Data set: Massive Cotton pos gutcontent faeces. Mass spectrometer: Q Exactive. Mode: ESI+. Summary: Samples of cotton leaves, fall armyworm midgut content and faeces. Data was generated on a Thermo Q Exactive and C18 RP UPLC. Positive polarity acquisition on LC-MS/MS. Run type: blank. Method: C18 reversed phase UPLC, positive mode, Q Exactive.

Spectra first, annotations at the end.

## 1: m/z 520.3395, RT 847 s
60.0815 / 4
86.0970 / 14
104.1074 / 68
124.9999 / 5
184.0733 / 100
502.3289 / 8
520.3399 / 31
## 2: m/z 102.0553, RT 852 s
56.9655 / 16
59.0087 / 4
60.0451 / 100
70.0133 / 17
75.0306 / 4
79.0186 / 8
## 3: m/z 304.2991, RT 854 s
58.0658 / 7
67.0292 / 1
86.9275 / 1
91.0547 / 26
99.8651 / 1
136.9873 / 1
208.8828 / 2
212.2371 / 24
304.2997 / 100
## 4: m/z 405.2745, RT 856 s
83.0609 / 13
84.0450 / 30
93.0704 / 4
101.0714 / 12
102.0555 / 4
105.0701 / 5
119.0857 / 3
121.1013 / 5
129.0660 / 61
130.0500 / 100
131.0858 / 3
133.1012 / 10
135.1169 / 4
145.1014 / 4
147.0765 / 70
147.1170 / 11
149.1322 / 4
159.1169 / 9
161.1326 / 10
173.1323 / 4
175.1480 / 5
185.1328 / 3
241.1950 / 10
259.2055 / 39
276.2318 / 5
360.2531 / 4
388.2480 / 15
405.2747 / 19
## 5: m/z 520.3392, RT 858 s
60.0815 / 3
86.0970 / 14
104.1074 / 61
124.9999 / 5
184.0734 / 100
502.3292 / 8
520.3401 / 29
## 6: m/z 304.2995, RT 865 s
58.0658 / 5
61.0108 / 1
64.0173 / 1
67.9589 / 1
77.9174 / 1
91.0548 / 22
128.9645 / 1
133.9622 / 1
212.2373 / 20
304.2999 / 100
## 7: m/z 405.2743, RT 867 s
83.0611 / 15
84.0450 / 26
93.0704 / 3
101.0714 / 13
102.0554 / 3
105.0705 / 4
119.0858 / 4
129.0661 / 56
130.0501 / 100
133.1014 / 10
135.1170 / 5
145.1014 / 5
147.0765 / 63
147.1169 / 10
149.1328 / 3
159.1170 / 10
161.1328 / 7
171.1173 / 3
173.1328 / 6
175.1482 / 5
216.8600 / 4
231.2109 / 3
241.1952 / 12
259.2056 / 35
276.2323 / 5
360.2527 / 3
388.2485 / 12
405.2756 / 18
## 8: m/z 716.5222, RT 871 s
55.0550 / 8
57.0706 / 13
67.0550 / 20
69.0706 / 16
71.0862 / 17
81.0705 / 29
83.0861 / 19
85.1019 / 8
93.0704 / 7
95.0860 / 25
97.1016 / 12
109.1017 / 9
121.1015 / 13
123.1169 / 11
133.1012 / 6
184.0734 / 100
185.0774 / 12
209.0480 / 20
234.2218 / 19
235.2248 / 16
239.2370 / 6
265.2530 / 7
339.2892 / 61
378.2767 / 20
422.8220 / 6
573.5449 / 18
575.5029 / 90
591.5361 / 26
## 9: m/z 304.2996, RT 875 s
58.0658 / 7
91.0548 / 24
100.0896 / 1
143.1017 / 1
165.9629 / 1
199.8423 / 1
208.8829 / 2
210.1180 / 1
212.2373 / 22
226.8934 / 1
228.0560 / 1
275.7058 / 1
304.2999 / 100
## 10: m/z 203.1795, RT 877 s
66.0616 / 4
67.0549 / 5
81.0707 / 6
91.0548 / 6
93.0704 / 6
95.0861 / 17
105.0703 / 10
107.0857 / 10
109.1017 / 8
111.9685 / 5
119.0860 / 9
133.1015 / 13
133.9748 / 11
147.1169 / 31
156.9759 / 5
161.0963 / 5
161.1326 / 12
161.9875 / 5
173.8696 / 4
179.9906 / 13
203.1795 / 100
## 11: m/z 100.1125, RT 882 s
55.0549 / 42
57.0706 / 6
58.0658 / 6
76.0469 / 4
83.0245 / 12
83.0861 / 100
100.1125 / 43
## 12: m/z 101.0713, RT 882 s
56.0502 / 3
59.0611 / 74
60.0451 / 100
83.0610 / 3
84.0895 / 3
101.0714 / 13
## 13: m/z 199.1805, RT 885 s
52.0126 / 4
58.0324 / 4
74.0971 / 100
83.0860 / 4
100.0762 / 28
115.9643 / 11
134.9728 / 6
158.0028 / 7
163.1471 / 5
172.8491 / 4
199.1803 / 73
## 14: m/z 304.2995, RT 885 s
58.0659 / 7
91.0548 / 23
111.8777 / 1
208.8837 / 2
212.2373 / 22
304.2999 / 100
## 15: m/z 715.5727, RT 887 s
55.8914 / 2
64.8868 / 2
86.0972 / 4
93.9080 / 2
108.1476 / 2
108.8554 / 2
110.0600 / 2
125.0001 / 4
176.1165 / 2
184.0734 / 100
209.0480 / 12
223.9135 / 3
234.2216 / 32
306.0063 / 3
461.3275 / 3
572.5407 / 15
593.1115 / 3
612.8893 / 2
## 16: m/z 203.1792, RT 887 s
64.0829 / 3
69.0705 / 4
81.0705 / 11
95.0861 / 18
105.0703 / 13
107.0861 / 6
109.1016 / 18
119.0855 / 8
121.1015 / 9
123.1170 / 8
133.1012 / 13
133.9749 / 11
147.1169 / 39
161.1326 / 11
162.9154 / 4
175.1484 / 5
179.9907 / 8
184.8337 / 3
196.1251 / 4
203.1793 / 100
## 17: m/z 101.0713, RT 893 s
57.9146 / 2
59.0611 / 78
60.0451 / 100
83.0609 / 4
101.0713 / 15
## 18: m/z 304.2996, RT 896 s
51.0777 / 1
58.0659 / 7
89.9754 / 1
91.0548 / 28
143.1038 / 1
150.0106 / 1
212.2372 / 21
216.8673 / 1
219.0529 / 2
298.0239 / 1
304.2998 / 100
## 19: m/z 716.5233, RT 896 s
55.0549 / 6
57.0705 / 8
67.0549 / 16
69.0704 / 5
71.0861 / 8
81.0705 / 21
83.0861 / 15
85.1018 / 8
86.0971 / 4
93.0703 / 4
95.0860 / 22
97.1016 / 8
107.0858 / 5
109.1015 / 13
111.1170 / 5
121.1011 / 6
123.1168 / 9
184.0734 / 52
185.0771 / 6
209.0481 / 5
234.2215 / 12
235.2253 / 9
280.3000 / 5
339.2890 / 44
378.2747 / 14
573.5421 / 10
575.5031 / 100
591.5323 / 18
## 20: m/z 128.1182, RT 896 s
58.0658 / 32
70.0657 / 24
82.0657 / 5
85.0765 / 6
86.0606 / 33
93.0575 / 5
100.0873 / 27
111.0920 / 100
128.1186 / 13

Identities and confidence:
1 (520.3395): LPC 18:2, C26H50NO7P, [M+H]+; lysophosphatidylcholine by its class-specific fragments.
Annotated peaks: 520.3399 precursor | 502.3289 C26H49NO6P+ loss of H2O | 184.0733 C5H15NO4P+ | 124.9999 C2H6O4P+ | 104.1074 C5H14NO+ | 86.0970 C5H12N+
2 (102.0553): Composition C4H8NO2+; not identified further.
Annotated peaks: 60.0451 C2H6NO+ loss of C2H2O
3 (304.2991): Benzododecinium, CCCCCCCCCCCC[N+](C)(C)Cc1ccccc1 or a close isomer (C21H38N, [M]+). Class: Benzene and substituted derivatives.
Annotated peaks: 304.2997 precursor | 212.2371 C14H30N+ loss of C7H8 | 91.0547 C7H7+ | 58.0658 C3H8N+
Candidates for C21H38N [M]+, with the chance of each: Benzododecinium, CCCCCCCCCCCC[N+](C)(C)Cc1ccccc1: 95% | something else: 5%
4 (405.2745): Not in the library, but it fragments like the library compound (CCCCCCCCCCCC(=O)NC(CCC(N)=O)C(=O)O) offset by +76.0313 = +C6H4. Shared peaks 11, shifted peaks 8. So [M+H]+ of C23H36N2O4. The formula is firmer than the structure.
Annotated peaks: 405.2747 precursor | 388.2480 C23H34NO4+ loss of NH3 | 259.2055 C18H27O+ loss of C5H10N2O3 | 185.1328 C14H17+ | 173.1323 C13H17+ | 161.1326 C12H17+ | 159.1169 C12H15+ | 147.1170 C11H15+ | 147.0765 C5H11N2O3+ | 145.1014 C11H13+ | 133.1012 C10H13+ | 131.0858 C10H11+ | 130.0500 C5H8NO3+ | 129.0660 C5H9N2O2+ | 102.0555 C4H8NO2+ | 101.0714 C4H9N2O+ | 93.0704 C7H9+ | 84.0450 C4H6NO+ | 83.0609 C4H7N2+
5 (520.3392): Level 3: LPC 18:2 | C26H50NO7P | [M+H]+. The chain is known only by its carbons and double bonds.
Annotated peaks: 520.3401 precursor | 502.3292 C26H49NO6P+ loss of H2O | 184.0734 C5H15NO4P+ | 124.9999 C2H6O4P+ | 104.1074 C5H14NO+ | 86.0970 C5H12N+
6 (304.2995): Benzododecinium, CCCCCCCCCCCC[N+](C)(C)Cc1ccccc1 or a close isomer (C21H38N, [M]+). Class: Benzene and substituted derivatives.
Annotated peaks: 304.2999 precursor | 212.2373 C14H30N+ loss of C7H8 | 91.0548 C7H7+ | 58.0658 C3H8N+
Candidates for C21H38N [M]+, with the chance of each: Benzododecinium, CCCCCCCCCCCC[N+](C)(C)Cc1ccccc1: 95% | something else: 5%
7 (405.2743): Level 3: related to FA 20:3 amide of glutamine, with -C2H6 (-30.0470 Da). (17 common, 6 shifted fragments) So [M+H]+ of C23H36N2O4. The link is tentative.
Annotated peaks: 405.2756 precursor | 276.2323 C18H30NO+ loss of C5H7NO3 | 259.2056 C18H27O+ loss of C5H10N2O3 | 241.1952 C18H25+ loss of C5H12N2O4 | 175.1482 C13H19+ | 173.1328 C13H17+ | 171.1173 C13H15+ | 161.1328 C12H17+ | 159.1170 C12H15+ | 149.1328 C11H17+ | 147.1169 C11H15+ | 147.0765 C5H11N2O3+ | 145.1014 C11H13+ | 135.1170 C10H15+ | 133.1014 C10H13+ | 130.0501 C5H8NO3+ | 129.0661 C5H9N2O2+ | 119.0858 C9H11+ | 105.0705 C8H9+ | 102.0554 C4H8NO2+ | 101.0714 C4H9N2O+ | 93.0704 C7H9+ | 84.0450 C4H6NO+ | 83.0611 C4H7N2+
8 (716.5222): Composition C39H75NO8P+; not identified further. Class: Glycerophospholipids.
Annotated peaks: 591.5361 C38H71O4+ loss of CH4NO4P | 575.5029 C37H67O4+ loss of C2H8NO4P | 573.5449 C35H73O5+ loss of C4H2NO3P | 378.2767 C19H41NO4P+ | 339.2892 C21H39O3+ | 265.2530 C18H33O+ | 239.2370 C16H31O+ | 234.2218 C16H28N+ | 209.0480 C13H7NO2+• | 184.0734 C5H15NO4P+ | 133.1012 C10H13+ | 123.1169 C9H15+ | 121.1015 C9H13+ | 109.1017 C8H13+ | 97.1016 C7H13+ | 95.0860 C7H11+ | 93.0704 C7H9+ | 85.1019 C6H13+ | 83.0861 C6H11+ | 81.0705 C6H9+ | 71.0862 C5H11+ | 69.0706 C5H9+ | 67.0550 C5H7+ | 57.0706 C4H9+ | 55.0550 C4H7+
9 (304.2996): Benzododecinium, CCCCCCCCCCCC[N+](C)(C)Cc1ccccc1 or a close isomer (C21H38N, [M]+).
Annotated peaks: 304.2999 precursor | 212.2373 C14H30N+ loss of C7H8 | 91.0548 C7H7+ | 58.0658 C3H8N+
Candidates for C21H38N [M]+, with the chance of each: Benzododecinium, CCCCCCCCCCCC[N+](C)(C)Cc1ccccc1: 94% | something else: 6%
10 (203.1795): Composition C15H23+; not identified further.
Annotated peaks: 203.1795 precursor | 161.1326 C12H17+ loss of C3H6 | 147.1169 C11H15+ loss of C4H8 | 133.1015 C10H13+ loss of C5H10 | 119.0860 C9H11+ loss of C6H12 | 109.1017 C8H13+ loss of C7H10 | 107.0857 C8H11+ loss of C7H12 | 105.0703 C8H9+ loss of C7H14 | 95.0861 C7H11+ loss of C8H12 | 93.0704 C7H9+ loss of C8H14 | 91.0548 C7H7+ loss of C8H16 | 81.0707 C6H9+ loss of C9H14 | 67.0549 C5H7+ loss of C10H16
11 (100.1125): Composition C6H14N+; not identified further. Class: Organonitrogen compounds.
Annotated peaks: 100.1125 precursor | 83.0861 C6H11+ loss of NH3 | 58.0658 C3H8N+ loss of C3H6 | 57.0706 C4H9+ loss of C2H5N | 55.0549 C4H7+ loss of C2H7N
12 (101.0713): Composition C4H9N2O+; not identified further.
Annotated peaks: 101.0714 precursor | 60.0451 C2H6NO+ loss of C2H3N | 59.0611 C2H7N2+ loss of C2H2O
13 (199.1805): C11H23N2O+; most likely C11H22N2O as [M+H]+. No structure assigned.
Annotated peaks: 199.1803 precursor | 100.0762 C5H10NO+ loss of C6H13N | 83.0860 C6H11+ loss of C5H12N2O | 74.0971 C4H12N+ loss of C7H11NO
Candidates for C11H22N2O [M+H]+, with the chance of each: 3-cyclohexyl-1,1-diethylurea, CCN(CC)C(=O)NC1CCCCC1: 19% | something else: 81%
14 (304.2995): Benzododecinium, CCCCCCCCCCCC[N+](C)(C)Cc1ccccc1 or a close isomer (C21H38N, [M]+).
Annotated peaks: 304.2999 precursor | 212.2373 C14H30N+ loss of C7H8 | 91.0548 C7H7+ | 58.0659 C3H8N+
Candidates for C21H38N [M]+, with the chance of each: Benzododecinium, CCCCCCCCCCCC[N+](C)(C)Cc1ccccc1: 96% | something else: 4%
15 (715.5727): Fragments are those of a sphingomyelin. Mass fits SM 35:2;O2, C40H79N2O6P, as [M+H]+.
Annotated peaks: 572.5407 C38H70NO2+ loss of C2H10NO4P | 234.2216 C16H28N+ | 184.0734 C5H15NO4P+ | 125.0001 C2H6O4P+
16 (203.1792): Composition C15H23+; not identified further.
Annotated peaks: 203.1793 precursor | 175.1484 C13H19+ loss of C2H4 | 161.1326 C12H17+ loss of C3H6 | 147.1169 C11H15+ loss of C4H8 | 133.1012 C10H13+ loss of C5H10 | 123.1170 C9H15+ loss of C6H8 | 121.1015 C9H13+ loss of C6H10 | 119.0855 C9H11+ loss of C6H12 | 109.1016 C8H13+ loss of C7H10 | 107.0861 C8H11+ loss of C7H12 | 105.0703 C8H9+ loss of C7H14 | 95.0861 C7H11+ loss of C8H12 | 81.0705 C6H9+ loss of C9H14 | 69.0705 C5H9+ loss of C10H14
17 (101.0713): Composition C4H9N2O+; not identified further.
Annotated peaks: 101.0713 precursor | 83.0609 C4H7N2+ loss of H2O | 60.0451 C2H6NO+ loss of C2H3N | 59.0611 C2H7N2+ loss of C2H2O
18 (304.2996): Benzododecinium, CCCCCCCCCCCC[N+](C)(C)Cc1ccccc1 or a close isomer (C21H38N, [M]+). Class: Benzene and substituted derivatives.
Annotated peaks: 304.2998 precursor | 212.2372 C14H30N+ loss of C7H8 | 91.0548 C7H7+ | 58.0659 C3H8N+
Candidates for C21H38N [M]+, with the chance of each: Benzododecinium, CCCCCCCCCCCC[N+](C)(C)Cc1ccccc1: 95% | something else: 5%
19 (716.5233): Composition C39H75NO8P+; not identified further.
Annotated peaks: 575.5031 C37H67O4+ loss of C2H8NO4P | 280.3000 C19H38N+ | 234.2215 C16H28N+ | 184.0734 C5H15NO4P+ | 123.1168 C9H15+ | 121.1011 C9H13+ | 111.1170 C8H15+ | 109.1015 C8H13+ | 107.0858 C8H11+ | 97.1016 C7H13+ | 95.0860 C7H11+ | 86.0971 C5H12N+ | 85.1018 C6H13+ | 83.0861 C6H11+ | 81.0705 C6H9+ | 71.0861 C5H11+ | 69.0704 C5H9+ | 67.0549 C5H7+ | 57.0705 C4H9+ | 55.0549 C4H7+
20 (128.1182): Composition C6H14N3+; not identified further.
Annotated peaks: 128.1186 precursor | 111.0920 C6H11N2+ loss of NH3 | 100.0873 C4H10N3+ loss of C2H4 | 85.0765 C4H9N2+ loss of C2H5N | 82.0657 C5H8N+ loss of CH6N2 | 70.0657 C4H8N+ loss of C2H6N2 | 58.0658 C3H8N+ loss of C3H6N2
Candidates for C6H13N3 [M+H]+, with the chance of each: 3-(3-aminopropylamino)propanenitrile, N#CCCNCCCN: 10% | (2-methyl-1,4,5,6-tetrahydropyrimidin-6-yl)methanamine, CC1=NCCC(CN)N1: 6% | something else: 84%
